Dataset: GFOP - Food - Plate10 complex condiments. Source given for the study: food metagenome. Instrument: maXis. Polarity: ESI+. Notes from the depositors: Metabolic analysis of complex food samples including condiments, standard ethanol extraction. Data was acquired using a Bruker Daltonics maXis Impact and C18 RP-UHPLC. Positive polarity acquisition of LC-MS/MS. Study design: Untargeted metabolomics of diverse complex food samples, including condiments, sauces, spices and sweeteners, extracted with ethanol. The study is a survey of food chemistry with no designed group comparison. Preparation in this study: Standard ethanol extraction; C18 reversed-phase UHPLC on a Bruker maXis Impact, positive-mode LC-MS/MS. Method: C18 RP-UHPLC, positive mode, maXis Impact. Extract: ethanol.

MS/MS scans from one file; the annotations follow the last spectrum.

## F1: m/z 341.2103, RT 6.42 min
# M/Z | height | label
151.0385 | 999 | C8H7O3+ loss of C14H22
121.1010 | 130 | C9H13+
152.0401 | 120 | 
133.0643 | 92 | C9H9O+
107.0869 | 90 | 
135.1166 | 85 | C10H15+
341.2084 | 79 | C22H29O3+ (precursor)
217.0850 | 62 | C13H13O3+ loss of C9H16
109.0997 | 60 | 
175.1475 | 54 | C13H19+ loss of C9H10O3
163.1500 | 51 | 
177.1649 | 45 | 
105.0702 | 44 | C8H9+
147.0791 | 42 | 
203.0703 | 42 | C12H11O3+ loss of C10H18
187.0719 | 41 | 
339.2460 | 39 | 
## F2: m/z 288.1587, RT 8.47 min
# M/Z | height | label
201.0547 | 999 | C12H9O3+ loss of C5H13N
135.0436 | 476 | C8H7O2+ loss of C9H15NO
143.0488 | 195 | C10H7O+ loss of C7H15NO2
171.0439 | 195 | C11H7O2+ loss of C6H15NO
202.0591 | 129 | 
115.0532 | 126 | C9H7+ loss of C8H15NO3
288.1588 | 100 | C17H22NO3+ (precursor)
159.0439 | 91 | C10H7O2+ loss of C7H15NO
286.1464 | 77 | 
173.0631 | 76 | 
151.0981 | 71 | 
117.0704 | 59 | C9H9+ loss of C8H13NO3
116.0589 | 51 | 
144.0534 | 50 | 
172.0465 | 49 | 
138.0956 | 44 | 
136.0426 | 42 | 
## F3: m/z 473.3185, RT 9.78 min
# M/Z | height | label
361.1926 | 999 | C21H30O3P+ loss of C8H16
305.1295 | 595 | C17H22O3P+ loss of C12H24
249.0669 | 324 | C13H14O3P+
417.2562 | 266 | C25H38O3P+ loss of C4H8
362.1962 | 235 | 
306.1312 | 118 | 
473.3218 | 43 | C29H46O3P+ (precursor)
418.2502 | 42 | 
## F4: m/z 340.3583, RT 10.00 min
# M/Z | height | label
340.3577 | 999 | C22H46NO+ (precursor)
88.0758 | 108 | C4H10NO+
135.1175 | 21 | C10H15+
338.3418 | 17 | 
97.1018 | 12 | C7H13+
100.0759 | 12 | C5H10NO+
203.0590 | 12 | 

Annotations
F1 (341.2103): The ion is C22H29O3+. Estimated probability 0.99.
F2 (288.1587): The ion is C17H22NO3+.
F3 (473.3185): Likely formula C29H45O3P ([M+H]+, ion C29H46O3P+). Estimated probability 0.94.
Candidates for C29H45O3P [M+H]+, with the chance of each: 0.25 CC(C)(C)c1ccc(OP(C)(=O)Oc2ccc(C(C)(C)C)cc2C(C)(C)C)c(C(C)(C)C)c1; 0.14 bis(2,4-ditert-butylphenyl) methyl phosphite, COP(Oc1ccc(C(C)(C)C)cc1C(C)(C)C)Oc1ccc(C(C)(C)C)cc1C(C)(C)C; 0.11 Cc1cc(C(C)(C)C)c(OP(O)Oc2ccc(C(C)(C)C)cc2C(C)(C)C)c(C(C)(C)C)c1; 0.50 none of these
F4 (340.3583): Likely formula C22H45NO ([M+H]+, ion C22H46NO+). Estimated probability 0.93.
Candidates for C22H45NO [M+H]+, with the chance of each: 0.09 4-octadecylmorpholine, CCCCCCCCCCCCCCCCCCN1CCOCC1; 0.05 Docosanamide, CCCCCCCCCCCCCCCCCCCCCC(N)=O; 0.86 none of these
